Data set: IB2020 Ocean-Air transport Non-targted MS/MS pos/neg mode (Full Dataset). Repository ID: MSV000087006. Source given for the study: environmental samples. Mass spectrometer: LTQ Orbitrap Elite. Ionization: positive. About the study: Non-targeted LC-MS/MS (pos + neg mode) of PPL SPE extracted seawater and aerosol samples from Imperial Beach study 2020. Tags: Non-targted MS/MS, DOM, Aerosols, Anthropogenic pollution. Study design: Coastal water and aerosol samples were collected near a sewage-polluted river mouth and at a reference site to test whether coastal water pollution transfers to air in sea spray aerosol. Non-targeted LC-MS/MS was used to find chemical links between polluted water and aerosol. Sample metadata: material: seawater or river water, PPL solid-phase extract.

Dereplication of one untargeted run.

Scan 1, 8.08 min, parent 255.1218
{[153.054,19] [C8H9O3+] [181.049,25] [C9H9O4+] [181.085,5] [C10H13O3+] [191.106,5] [C12H15O2+] [191.180,6] [195.116,6] [199.095,21] [C10H15O4+] [199.111,6] [209.116,100] [C12H17O3+] [213.090,5] [213.126,9] [213.163,5] [219.173,5] [227.106,5] [227.142,10] [237.110,47] [C13H17O4+] [237.163,7] [237.184,12]}
Call: Ion C13H19O5+, likely [M+H]+ of C13H18O5; structure open.

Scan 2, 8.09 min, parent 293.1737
{[125.095,4] [153.053,4] [167.106,4] [181.049,22] [C9H9O4+] [191.106,7] [C12H15O2+] [205.121,3] [209.116,39] [C12H17O3+] [219.100,8] [C13H15O3+] [219.135,4] [233.114,4] [233.150,5] [237.111,100] [C13H17O4+] [247.167,5] [C16H23O2+] [261.148,5] [C16H21O3+] [265.178,10] [C16H25O3+] [275.161,9] [275.202,5] [293.170,19] [precursor]}
Call: Ion C17H25O4+, likely [M+H]+ of C17H24O4; structure open.

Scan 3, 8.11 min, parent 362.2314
{[88.039,3] [91.053,2] [129.069,4] [135.116,3] [174.090,28] [C11H12NO+] [175.074,5] [C11H11O2+] [192.101,100] [C11H14NO2+] [210.111,93] [C11H16NO3+] [344.220,15] [C21H30NO3+] [362.232,17] [precursor]}
Call: Ion C21H32NO4+, likely [M+H]+ of C21H31NO4; structure open.

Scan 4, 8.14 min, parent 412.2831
{[93.069,27] [C7H9+] [96.080,97] [C6H10N+] [112.075,94] [C6H10NO+] [119.085,24] [C9H11+] [121.100,22] [C9H13+] [124.075,17] [C7H10NO+] [133.100,19] [C10H13+] [136.075,24] [C8H10NO+] [147.116,23] [C11H15+] [152.070,22] [C8H10NO2+] [159.116,19] [C12H15+] [161.132,18] [C12H17+] [204.100,51] [C12H14NO2+] [269.188,49] [C19H25O+] [283.204,21] [C20H27O+] [377.268,25] [C26H35NO+•] [394.272,47] [C26H36NO2+] [412.284,100] [precursor]}
Call: Ion formula C26H38NO3+; adduct and structure open.

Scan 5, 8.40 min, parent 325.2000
{[167.106,9] [C10H15O2+] [199.132,7] [C11H19O3+] [209.116,4] [C12H17O3+] [237.111,11] [C13H17O4+] [265.178,72] [C16H25O3+] [293.173,100] [C17H25O4+] [297.168,2]}
Call: Ion formula C18H29O5+; adduct and structure open.

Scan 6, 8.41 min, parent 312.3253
{[127.111,100] [C8H15O+] [155.142,32] [C10H19O+] [158.189,4] [C10H24N+] [186.221,18] [C12H28N+] [312.324,97] [precursor]}
Call: Ion formula C20H42NO+; adduct and structure open.

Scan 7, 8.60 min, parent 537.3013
{[184.072,3] [303.191,3] [309.129,2] [321.202,11] [C17H30NaO4+] [393.186,13] [C19H30NaO7+] [394.190,2] [429.259,6] [C24H38NaO5+] [447.269,7] [C24H40NaO6+] [519.290,86] [C27H44NaO8+] [520.293,24] [537.301,100] [precursor]}
Call: Ion C27H46NaO9+, likely [M+Na]+ of C27H46O9; structure open.

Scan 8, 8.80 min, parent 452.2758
{[62.060,3] [83.048,7] [C5H7O+] [85.028,8] [C4H5O2+] [95.085,2] [155.009,3] [221.115,10] [C13H17O3+] [222.119,9] [280.262,5] [C18H34NO+] [311.257,100] [C19H35O3+]}
Call: Lipid: LPE 16:1 (C21H42NO7P, [M+H]+).

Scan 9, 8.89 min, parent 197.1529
{[57.069,3] [C4H9+] [127.075,1] [141.090,45] [C8H13O2+] [179.106,1] [197.153,100] [precursor]}
Call: Ion C12H21O2+, likely [M+H]+ of C12H20O2; structure open.

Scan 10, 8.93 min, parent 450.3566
{[266.210,12] [C16H28NO2+] [414.337,2] [432.345,64] [C27H46NO3+] [450.355,100] [precursor]}
Call: Ion formula C27H48NO4+; adduct and structure open.

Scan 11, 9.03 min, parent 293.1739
{[153.054,4] [167.106,4] [181.049,24] [C9H9O4+] [191.106,5] [C12H15O2+] [209.116,39] [C12H17O3+] [219.100,7] [C13H15O3+] [237.111,100] [C13H17O4+] [261.148,2] [265.178,13] [C16H25O3+] [275.162,3] [275.200,3] [293.172,14] [precursor]}
Call: Ion formula C17H25O4+; adduct and structure open.

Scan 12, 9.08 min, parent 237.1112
{[111.043,9] [C6H7O2+] [111.080,3] [125.023,2] [153.054,19] [C8H9O3+] [163.038,2] [163.111,2] [181.049,29] [C9H9O4+] [181.121,4] [191.106,15] [C12H15O2+] [195.101,3] [209.116,100] [C12H17O3+] [219.100,8] [C13H15O3+] [237.111,46] [precursor]}
Call: Ion formula C13H17O4+; adduct and structure open.

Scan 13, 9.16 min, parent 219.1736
{[109.100,1] [C8H13+] [121.100,1] [C9H13+] [123.080,1] [C8H11O+] [135.116,2] [C10H15+] [137.095,3] [C9H13O+] [145.100,2] [C11H13+] [149.059,1] [149.131,1] [C11H17+] [159.116,2] [C12H15+] [163.074,1] [163.111,4] [C11H15O+] [173.131,2] [C13H17+] [177.090,2] [177.127,2] [C12H17O+] [191.106,1] [201.127,2] [201.162,2] [C15H21+] [219.173,100] [precursor]}
Call: Ion formula C15H23O+; adduct and structure open.

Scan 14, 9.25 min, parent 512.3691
{[86.096,4] [C5H12N+] [104.106,100] [C5H14NO+] [124.999,2] [181.026,2] [184.072,25] [C5H15NO4P+] [237.109,2] [313.273,2] [512.370,26] [precursor]}
Call: Ion formula C25H55NO7P+; adduct and structure open. Class: Glycerophospholipids.

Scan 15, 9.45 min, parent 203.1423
{[157.100,1] [161.095,31] [C11H13O+] [161.131,1] [162.098,1] [170.108,1] [175.111,7] [C12H15O+] [185.132,8] [C14H17+] [203.142,100] [precursor]}
Call: Ion formula C14H19O+; adduct and structure open.

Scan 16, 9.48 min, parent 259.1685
{[57.069,1] [175.111,1] [185.132,1] [188.082,1] [199.147,1] [C15H19+] [203.106,19] [C13H15O2+] [217.158,1] [231.250,1] [241.157,1] [C17H21O+] [241.235,1] [259.168,100] [precursor]}
Call: Ion formula C17H23O2+; adduct and structure open.

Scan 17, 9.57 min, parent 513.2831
{[57.069,2] [273.074,2] [285.074,16] [C16H13O5+] [313.272,5] [323.125,3] [327.084,70] [C18H15O6+] [341.136,27] [C20H21O5+] [345.095,4] [365.137,5] [383.147,63] [C22H23O6+] [397.199,7] [C24H29O5+] [401.157,7] [C22H25O7+] [439.209,100] [C26H31O6+] [457.220,13] [C26H33O7+] [513.278,31] [precursor]}
Call: Best ion formula, uncertain: C30H41O7+.

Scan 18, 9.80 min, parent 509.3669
{[89.059,3] [133.085,3] [227.199,100] [C14H27O2+] [323.085,4] [429.316,14]}
Call: Ion C26H53O9+, likely [M+H]+ of C26H52O9; structure open.
Possible structures for C26H52O9 [M+H]+ (probability): CCCCCCCCCCCC(=O)OCCOCCOCCOCCOCCOCCOCCO 0.46; none of these 0.54

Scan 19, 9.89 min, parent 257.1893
{[124.999,6] [135.116,6] [C10H15+] [159.116,3] [C12H15+] [161.131,3] [C12H17+] [169.025,4] [173.095,3] [C12H13O+] [173.131,8] [C13H17+] [187.148,3] [C14H19+] [197.132,3] [C15H17+] [201.126,3] [C14H17O+] [215.105,3] [215.142,3] [C15H19O+] [215.178,6] [C16H23+] [229.158,3] [C16H21O+] [229.192,4] [239.142,3] [239.178,5] [C18H23+] [257.189,100] [precursor]}
Call: Ion formula C18H25O+; adduct and structure open.

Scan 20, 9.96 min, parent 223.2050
{[69.033,3] [C4H5O+] [69.069,1] [C5H9+] [81.069,1] [C6H9+] [83.049,1] [C5H7O+] [83.085,2] [C6H11+] [95.085,2] [C7H11+] [97.064,1] [C6H9O+] [109.101,1] [C8H13+] [111.080,3] [C7H11O+] [125.095,1] [C8H13O+] [139.111,13] [C9H15O+] [151.147,2] [C11H19+] [153.127,7] [C10H17O+] [163.147,1] [C12H19+] [167.142,2] [C11H19O+] [181.158,1] [C12H21O+] [205.194,2] [C15H25+] [223.205,100] [precursor]}
Call: Ion C15H27O+, likely [M+H]+ of C15H26O; structure open.

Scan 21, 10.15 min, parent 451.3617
{[57.070,9] [C4H9+] [71.085,18] [C5H11+] [85.101,19] [C6H13+] [87.044,4] [C4H7O2+] [89.059,100] [97.101,4] [C7H13+] [107.070,8] [109.101,4] [117.091,3] [C6H13O2+] [130.086,4] [133.085,62] [172.125,3] [177.112,11] [211.148,4] [239.147,3] [C10H23O6+] [283.173,4] [C12H27O7+] [339.156,5] [395.217,10]}
Call: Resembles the [M+H]+ spectrum of Laureth-5 (CCCCCCCCCCCCOCCOCCOCCOCCOCCO, m/z 407.3367); the precursor differs by +C2H4O. That gives C24H50O7 ([M+H]+). Treat the relationship as a lead only.

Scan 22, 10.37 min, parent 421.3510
{[57.069,30] [C4H9+] [59.049,30] [C3H7O+] [71.085,90] [C5H11+] [83.085,8] [C6H11+] [85.101,13] [C6H13+] [89.059,100] [97.100,10] [C7H13+] [107.070,7] [109.100,6] [113.131,5] [C8H17+] [117.090,30] [C6H13O2+] [133.085,99] [151.096,9] [C6H15O4+] [177.112,12] [195.122,7] [C8H19O5+] [239.147,23] [C10H23O6+] [341.265,9] [403.297,7]}
Call: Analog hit: Laureth-5 | CCCCCCCCCCCCOCCOCCOCCOCCOCCO | [M+H]+ | delta +14.0157 | +CH2. Formula C23H48O6, [M+H]+. Reads as one more CH2 (methylated form or homolog). The scaffold is a hypothesis.

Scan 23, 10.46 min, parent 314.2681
{[104.070,100] [C4H10NO2+]}
Call: Ion formula C18H36NO3+; adduct and structure open. Class: Carboxylic acids and derivatives.

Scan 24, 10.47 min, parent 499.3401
{[57.069,4] [C4H9+] [89.059,8] [124.999,3] [133.085,5] [169.025,4] [177.111,4] [233.152,5] [C15H21O2+] [275.087,23] [285.147,3] [299.199,2] [341.209,14] [C22H29O3+] [359.220,8] [C22H31O4+] [369.203,4] [387.214,5] [C23H31O5+] [415.282,4] [425.267,8] [C27H37O4+] [443.277,100] [C27H39O5+] [499.344,24] [precursor]}
Call: Ion formula C31H47O5+; adduct and structure open.

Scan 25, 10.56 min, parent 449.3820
{[57.070,48] [C4H9+] [59.049,9] [C3H7O+] [69.069,15] [C5H9+] [71.085,95] [C5H11+] [83.085,12] [C6H11+] [85.100,100] [C6H13+] [87.043,6] [C4H7O2+] [87.080,7] [C5H11O+] [89.059,48] [97.100,22] [C7H13+] [99.116,11] [C7H15+] [103.075,15] [C5H11O2+] [111.116,33] [C8H15+] [113.132,8] [C8H17+] [125.132,12] [C9H17+] [131.105,6] [C7H15O2+] [133.085,25] [147.101,11] [C7H15O3+]}
Call: Best ion formula, uncertain: C25H53O6+.
Possible structures for C25H52O6 [M+H]+ (probability): CCCCCCCCCCCCCOCC(C)OCC(C)OCCOCCOCCO 0.10; CCCCCCCCCCCCOCC(C)OCC(C)OCC(C)OCCOCCO 0.06; none of these 0.84

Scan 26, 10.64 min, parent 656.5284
{[57.069,52] [C4H9+] [69.069,14] [C5H9+] [71.085,100] [C5H11+] [85.100,99] [C6H13+] [87.043,16] [C4H7O2+] [89.059,91] [97.100,21] [C7H13+] [99.116,20] [C7H15+] [103.075,17] [C5H11O2+] [111.116,36] [C8H15+] [113.131,13] [C8H17+] [125.132,17] [C9H17+] [131.106,17] [C7H15O2+] [133.085,70] [147.100,18] [C7H15O3+] [177.110,20] [446.344,23] [656.533,15] [precursor]}
Call: Ion C34H74NO10+, likely [M+NH4]+ of C34H70O10; structure open. Class: Organooxygen compounds.
Possible structures for C34H70O10 [M+NH4]+ (probability): CCCCCCCCCCCCOCC(C)OCC(C)OCC(C)OCC(C)OCCOCCOCCOCCOCCO 0.26; CCCCCCCCCCCCCOCC(C)OCC(C)OCC(C)OCCOCCOCCOCCOCCOCCO 0.06; none of these 0.68

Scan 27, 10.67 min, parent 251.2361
{[69.033,1] [C4H5O+] [81.069,1] [C6H9+] [95.085,1] [C7H11+] [97.101,1] [C7H13+] [109.100,3] [C8H13+] [111.080,1] [C7H11O+] [121.100,1] [C9H13+] [123.116,1] [C9H15+] [125.095,4] [C8H13O+] [135.116,1] [C10H15+] [141.126,1] [C9H17O+] [159.116,1] [181.157,2] [C12H21O+] [195.101,1] [195.173,3] [C13H23O+] [209.131,1] [233.224,2] [C17H29+] [251.235,100] [precursor]}
Call: Ion C17H31O+, likely [M+H]+ of C17H30O; structure open.
Possible structures for C17H30O [M+H]+ (probability): 5,5-dimethyl-3-nonylcyclohex-2-en-1-one, CCCCCCCCCC1=CC(=O)CC(C)(C)C1 0.26; none of these 0.74

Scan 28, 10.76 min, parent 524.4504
{[57.070,36] [C4H9+] [59.049,10] [C3H7O+] [69.070,18] [C5H9+] [71.085,84] [C5H11+] [83.085,10] [C6H11+] [85.100,100] [C6H13+] [87.043,20] [C4H7O2+] [89.059,40] [97.101,27] [C7H13+] [99.116,11] [C7H15+] [103.075,21] [C5H11O2+] [111.116,41] [C8H15+] [113.132,12] [C8H17+] [125.132,22] [C9H17+] [131.106,10] [C7H15O2+] [133.085,31] [147.100,18] [C7H15O3+] [191.128,9]}
Call: Ion C28H62NO7+, likely [M+NH4]+ of C28H58O7; structure open.
Possible structures for C28H58O7 [M+NH4]+ (probability): CCCCCCCCCCCCCOCC(C)OCC(C)OCC(C)OCCOCCOCCO 0.21; none of these 0.79

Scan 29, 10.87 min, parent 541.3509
{[57.069,40] [C4H9+] [89.059,22] [133.085,28] [233.152,23] [C15H21O2+] [271.095,25] [C16H15O4+] [295.131,21] [C19H19O3+] [313.141,17] [C19H21O4+] [327.157,100] [C20H23O4+] [345.167,28] [C20H25O5+] [355.225,10] [C23H31O3+] [369.204,35] [C23H29O4+] [383.220,58] [C24H31O4+] [401.230,41] [C24H33O5+] [425.266,24] [C27H37O4+] [429.225,26] [C25H33O6+] [439.283,31] [C28H39O4+] [485.288,55] [C29H41O6+] [541.347,57] [precursor]}
Call: Ion C33H49O6+, likely [M+H]+ of C33H48O6; structure open.
